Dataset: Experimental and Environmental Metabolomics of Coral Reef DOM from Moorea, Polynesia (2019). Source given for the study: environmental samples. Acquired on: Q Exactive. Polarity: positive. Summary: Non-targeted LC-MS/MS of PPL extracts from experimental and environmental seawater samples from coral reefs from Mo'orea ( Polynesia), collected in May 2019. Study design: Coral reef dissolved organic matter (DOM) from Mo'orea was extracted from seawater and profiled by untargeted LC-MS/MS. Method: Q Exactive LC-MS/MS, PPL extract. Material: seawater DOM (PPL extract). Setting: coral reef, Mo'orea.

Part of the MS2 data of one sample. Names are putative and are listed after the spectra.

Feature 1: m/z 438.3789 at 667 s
strong (>30%): 89.0598 239.1489 [C10H23O6+ (C13H29N lost)] 133.0859
medium (5-30%): 177.1122 151.0966 [C6H15O4+] 195.1228 [C8H19O5+]
weak (<5%): 85.1013 [C6H13+] 421.3528 107.0703 87.0441 95.0491 256.1909 163.0751 221.1563 117.0908 121.1013 107.0854 217.1595 109.1012 111.1168 113.0598
Feature 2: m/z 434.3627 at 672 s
strong (>30%): 172.1332 [C9H18NO2+] 154.1227 [C9H16NO+] 434.3629 [C27H48NO3+ (precursor)]
medium (5-30%): 199.1328 [C11H19O3+] 416.3524 [C27H46NO2+ (H2O lost)] 109.1012 [C8H13+] 398.3420 [C27H44NO+ (2 H2O lost)] 156.1384 [C9H18NO+] 299.2216 95.0855 [C7H11+] 81.0700 [C6H9+] 137.0961 [C9H13O+] 93.0699 [C7H9+] 119.0856 [C9H11+]
weak (<5%): 399.3263 121.1012 107.0856 213.1479 91.0542 111.1168 135.1168 133.1011 159.1169 174.1488 83.0856 145.1013 381.3161 147.1168 79.0544 161.1324 131.0856 97.1013 123.1169 327.2530 175.1481 85.0649
Feature 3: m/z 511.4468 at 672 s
strong (>30%): 172.1332 [C9H18NO2+] 154.1227 [C9H16NO+]
medium (5-30%): 416.3525 [C27H46NO2+ (C3H13NO2 lost)] 434.3632 [C27H48NO3+ (C3H11NO lost)] 109.1012 [C8H13+] 398.3419 [C27H44NO+ (C3H15NO3 lost)]
weak (<5%): 95.0855 200.1648 137.0961 81.0700 119.0856 156.1382 173.1172 155.1068 121.1010 111.1169 93.0701 85.0651 107.0857 123.1173 399.3253 133.1013
Feature 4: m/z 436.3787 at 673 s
strong (>30%): 172.1333 [C9H18NO2+] 154.1228 [C9H16NO+]
medium (5-30%): 109.1013 [C8H13+] 137.0962
weak (<5%): 95.0855 [C7H11+] 418.3677 436.3792 [C27H50NO3+ (precursor)] 111.1169 [C8H15+] 119.0855 91.0543 [C7H7+] 107.0856 [C8H11+] 81.0701 [C6H9+] 136.1120 93.0699 [C7H9+] 87.0442 [C4H7O2+] 112.0758 111.0805 [C7H11O+] 89.0597 173.1172 133.1009 121.1010 [C9H13+] 149.0963 251.0473 147.1166 [C11H15+] 156.1390 173.1341 400.3550 161.1327 [C12H17+] 135.1169 [C10H15+] 83.0857 [C6H11+] 155.1067 [C9H15O2+] 159.1170 [C12H15+] 219.1747 167.1069
Feature 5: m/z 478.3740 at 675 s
strong (>30%): 199.1329 [C11H19O3+]
medium (5-30%): 273.1698 385.2953 [C22H41O5+ (C3H11NO2 lost)] 229.1435 [C12H21O4+] 109.1012 [C8H13+] 103.0754 [C5H11O2+] 75.0444 [C3H7O2+] 139.1118 [C9H15O+] 213.1481 [C12H21O3+] 121.0861 [C5H13O3+] 173.1173 [C9H17O3+] 183.1380 [C11H19O2+] 95.0856 [C7H11+] 155.1066 [C9H15O2+] 341.2688 201.1482 [C11H21O3+]
weak (<5%): 121.1008 [C9H13+] 181.1224 [C11H17O2+] 99.0440 [C5H7O2+] 81.0700 229.1771 275.1837 137.0961 101.0598 111.1167 93.0700 211.1329 133.1013 89.0597 107.0856 257.1734 119.0854 111.0804 97.0648 125.0961 157.1224
Feature 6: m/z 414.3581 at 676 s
strong (>30%): 210.1854 [C13H24NO+] 133.1010 [C10H13+] 228.1958 [C13H26NO2+ (C11H22O2 lost)] 175.1485 [C13H19+] 95.0855 [C7H11+] 229.1796 [C13H25O3+ (C11H23NO lost)] 123.1170 [C9H15+]
medium (5-30%): 107.0855 [C8H11+] 81.0702 [C6H9+] 193.1585 [C13H21O+] 109.1012 [C8H13+] 235.1698 121.1014 [C9H13+] 83.0857 [C6H11+] 201.1639 [C15H21+] 119.0857 [C9H11+] 93.0701 [C7H9+] 151.1116 [C10H15O+] 211.1694 [C13H23O2+] 161.1327 [C12H17+] 105.0700 [C8H9+] 75.0445 [C3H7O2+] 135.1169 [C10H15+] 85.0650 [C5H9O+] 111.0804 [C7H11O+] 150.1283 [C10H16N+] 219.1747 [C15H23O+ (C9H25NO3 lost)] 97.0647 [C6H9O+] 181.1221 [C11H17O2+] 212.2002 [C13H26NO+] 145.1012 [C11H13+] 169.1220 [C10H17O2+] 125.0963 [C8H13O+] 111.1169 [C8H15+] 147.1172 [C11H15+] 97.1013 [C7H13+]
Feature 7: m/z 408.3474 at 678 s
strong (>30%): 126.0914 [C7H12NO+] 144.1020 [C7H14NO2+]
medium (5-30%): 98.0965 [C6H12N+] 81.0701 [C6H9+] 83.0857 [C6H11+] 147.1169 [C11H15+]
weak (<5%): 82.0653 [C5H8N+] 173.1175 [C9H17O3+] 133.1011 95.0856 195.1227 109.1012 89.0598 159.1017 127.0755 109.0649 108.0807 141.0911 155.1068 187.1328 133.0860 219.1747 79.0544 112.0760
Feature 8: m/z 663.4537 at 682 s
strong (>30%): 495.2663 [C30H40O4P+ (C12H24 lost)] 439.2036 [C26H32O4P+] 551.3290 [C34H48O4P+ (C8H16 lost)] 383.1409 [C22H24O4P+]
medium (5-30%): 607.3913 [C38H56O4P+ (C4H8 lost)] 327.0784 663.4550 [C42H64O4P+ (precursor)]
weak (<5%): 251.0468 147.1163 307.1090
Feature 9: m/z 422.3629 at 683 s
strong (>30%): 140.1070 [C8H14NO+] 158.1176 [C8H16NO2+]
medium (5-30%): 95.0855 [C7H11+] 97.1012 [C7H13+] 123.0805 [C8H11O+]
weak (<5%): 122.0964 147.1168 [C11H15+] 422.3628 [C26H48NO3+ (precursor)] 81.0700 [C6H9+] 112.1121 404.3530 173.1174 79.0544 [C6H7+] 109.1012 [C8H13+]
Feature 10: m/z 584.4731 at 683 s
strong (>30%): 89.0598 [C4H9O2+] 133.0860 [C6H13O3+]
medium (5-30%): 85.1013 [C6H13+] 177.1123 [C8H17O4+] 371.2279 [C16H35O9+] 567.4478 [C30H63O9+ (NH3 lost)] 87.0442 [C4H7O2+]
weak (<5%): 285.2790 [C18H37O2+] 117.0910 [C6H13O2+] 97.1013 [C7H13+] 111.1168 [C8H15+] 83.0857 [C6H11+] 221.1383 [C10H21O5+] 329.3051 283.1760 [C12H27O7+] 95.0857 81.0700 125.1327 [C9H17+] 131.0704 [C6H11O3+] 241.2525 [C16H33O+] 85.0762 584.4729 [C30H66NO9+ (precursor)] 327.2018 [C14H31O8+] 107.0856
Feature 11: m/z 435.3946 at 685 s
strong (>30%): 154.1228 [C9H16NO+] 171.1493 [C9H19N2O+]
medium (5-30%): 89.0599 109.1013 [C8H13+] 133.0858
weak (<5%): 95.0856 [C7H11+] 85.1014 93.0700 107.0856 137.0965 111.1169 94.0653 85.0648 435.3932 [C27H51N2O2+ (precursor)] 119.0856 81.0700 97.1015 111.0806 239.1488 418.3680 121.1010 91.0543 83.0855 152.1074 149.1328 229.1806 136.1125 135.0809 153.0911 135.1169 123.0807 125.0961 189.1271 173.1337 177.1118 172.1324
Feature 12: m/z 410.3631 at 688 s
strong (>30%): 172.1333 [C9H18NO2+] 154.1228 [C9H16NO+]
medium (5-30%): 109.1013 [C8H13+]
weak (<5%): 137.0961 119.0857 95.0855 136.1121 111.1169 91.0543 93.0701 173.1178 155.1068 81.0701 107.0856 111.0806
Feature 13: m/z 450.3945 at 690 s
strong (>30%): 123.1169 [C9H15+] 107.0856 [C8H11+]
medium (5-30%): 151.1118 [C10H15O+] 133.1013 [C10H13+] 169.1224 [C10H17O2+] 93.0700 [C7H9+] 81.0701 [C6H9+] 150.1278 [C10H16N+] 282.2792 [C18H36NO+ (C10H16O2 lost)] 109.1013 [C8H13+] 168.1384 [C10H18NO+]
weak (<5%): 95.0856 95.0492 91.0542 305.2473 105.0699 414.3734 186.1490 97.1013 121.1013 83.0856 247.2419 265.2528 135.1167 109.0650 149.1327 325.2721 337.2733 111.1169 154.1225 108.0805 111.0804 125.0960
Feature 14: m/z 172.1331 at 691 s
strong (>30%): 154.1227 [C9H16NO+ (H2O lost)] 109.1012 [C8H13+ (CH5NO2 lost)] 172.1332 [C9H18NO2+ (precursor)]
medium (5-30%): 137.0961 [C9H13O+ (H2O + NH3 lost)] 119.0855 [C9H11+ (2 H2O + NH3 lost)] 95.0855 [C7H11+ (C2H7NO2 lost)] 136.1121 [C9H14N+ (2 H2O lost)] 91.0542 [C7H7+ (C2H11NO2 lost)] 93.0699 [C7H9+ (C2H9NO2 lost)]
weak (<5%): 111.1168 111.0804 81.0700 [C6H9+ (C3H9NO2 lost)] 126.1278 [C8H16N+ (CH2O2 lost)] 125.0961 110.0964 [C7H12N+ (C2H6O2 lost)] 155.1067 [C9H15O2+ (NH3 lost)] 84.0809
Feature 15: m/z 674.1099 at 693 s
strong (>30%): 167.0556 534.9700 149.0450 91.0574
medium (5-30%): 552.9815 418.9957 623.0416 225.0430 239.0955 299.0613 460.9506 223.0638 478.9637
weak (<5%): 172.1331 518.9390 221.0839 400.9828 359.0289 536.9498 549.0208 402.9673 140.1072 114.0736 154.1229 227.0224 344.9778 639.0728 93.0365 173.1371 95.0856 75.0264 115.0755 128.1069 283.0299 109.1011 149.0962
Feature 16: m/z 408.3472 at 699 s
strong (>30%): 144.1020 [C7H14NO2+] 112.0757 [C6H10NO+]
medium (5-30%): 126.0914 [C7H12NO+] 144.1384 [C8H18NO+] 84.0809 [C5H10N+]
weak (<5%): 85.0649 89.0597 195.1228 109.0648 127.0754 109.1012 95.0492 94.0652 81.0701 133.0861
Feature 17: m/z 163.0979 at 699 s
strong (>30%): 122.0714 [C6H8N3+ (C2H3N lost)] 163.0980 [C8H11N4+ (precursor)] 82.0527 123.0791 [C6H9N3+•] 81.0450 [C4H5N2+ (C4H6N2 lost)] 136.0871 [C7H10N3+ (HCN lost)]
medium (5-30%): 140.0820 97.0761 [C5H9N2+ (C3H2N2 lost)] 95.0604 [C5H7N2+ (C3H4N2 lost)]
weak (<5%): 121.0761 98.0713 105.0336 146.0714 110.0712 120.0558 105.0442 79.0294 107.0608 83.0605
Feature 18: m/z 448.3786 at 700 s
strong (>30%): 186.1489 [C10H20NO2+] 154.1227 [C9H16NO+]
medium (5-30%): 448.3792 [C28H50NO3+ (precursor)] 109.1012 [C8H13+] 416.3528 [C27H46NO2+ (CH4O lost)] 95.0855 [C7H11+] 398.3421 [C27H44NO+ (CH6O2 lost)] 156.1384 [C9H18NO+] 81.0700 [C6H9+]
weak (<5%): 137.0961 [C9H13O+] 166.1227 [C10H16NO+] 149.0963 188.1642 93.0700 119.0856 121.1011 107.0857 399.3268 91.0543 184.1338 167.1067 111.1165 79.0544 131.0855 133.1012 83.0858 431.3518 135.1169 136.1124 80.0496 105.0696 147.1170 175.1479 381.3161 97.1012 149.1325

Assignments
1 (438.3789): Likely formula C23H48O6 ([M+NH4]+, ion C23H52NO6+). Likely class: Organooxygen compounds.
Possible structures for C23H48O6 [M+NH4]+ (probability): 0.22 2-[2-[2-[2-(2-tridecoxyethoxy)ethoxy]ethoxy]ethoxy]ethanol, CCCCCCCCCCCCCOCCOCCOCCOCCOCCO | 0.05 CCCCCCCCCCCC(C)OCCOCCOCCOCCOCCO (in silico) | 0.73 other
2 (434.3627): Composition C27H48NO3+; not identified further.
3 (511.4468): Composition C30H59N2O4+; not identified further.
4 (436.3787): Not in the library, but it fragments like FA 18:1 amide of gamma-aminobutyric acid offset by +68.0626 = +C5H8. Likely C27H49NO3, observed as [M+H]+. The scaffold is a hypothesis.
5 (478.3740): Likely formula C25H48O7 ([M+NH4]+, ion C25H52NO7+).
6 (414.3581): Tentative composition C24H48NO4+.
7 (408.3474): Likely formula C25H45NO3 ([M+H]+, ion C25H46NO3+).
8 (663.4537): Tris(2,4-di-tert-butylphenyl)phosphate, C42H63O4P, [M+H]+, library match (level 2). SMILES CC(C)(C)c1ccc(OP(=O)(Oc2ccc(C(C)(C)C)cc2C(C)(C)C)Oc2ccc(C(C)(C)C)cc2C(C)(C)C)c(C(C)(C)C)c1. (Organic phosphoric acids and derivatives)
9 (422.3629): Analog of FA 18:1 amide of gamma-aminobutyric acid; mass difference +54.0470, +C4H6. Formula C26H47NO3, [M+H]+. The scaffold is a hypothesis.
10 (584.4731): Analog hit: Polidocanol | CCCCCCCCCCCCOCCOCCOCCOCCOCCOCCOCCOCCOCCO | [M+NH4]+ | delta -15.9949 | -O. That gives C30H62O9 ([M+NH4]+). Suggests one oxygen fewer (a deoxy form). The link is tentative.
11 (435.3946): Composition C27H51N2O2+; not identified further.
12 (410.3631): Likely formula C25H47NO3 ([M+H]+, ion C25H48NO3+).
Possible structures for C25H47NO3 [M+H]+ (probability): 0.15 CCCCCCCCCCCCCCCC(=O)NCC1(CC(=O)O)CCCCC1 (in silico) | 0.05 2-(hexadecanoylamino)-6-methyl-5-methylideneheptanoic acid, C=C(CCC(NC(=O)CCCCCCCCCCCCCCC)C(=O)O)C(C)C | 0.80 other
13 (450.3945): Tentative composition C28H52NO3+.
14 (172.1331): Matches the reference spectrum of gabapentin. Formula C9H17NO2, ion [M+H]+, structure NCC1(CC(=O)O)CCCCC1. Class: Organic acids and derivatives > Carboxylic acids and derivatives. May be an in-source fragment of 12.
15 (674.1099): No annotation.
16 (408.3472): Composition C25H46NO3+; not identified further.
17 (163.0979): Composition C8H11N4+; not identified further.
18 (448.3786): Tentative composition C28H50NO3+.
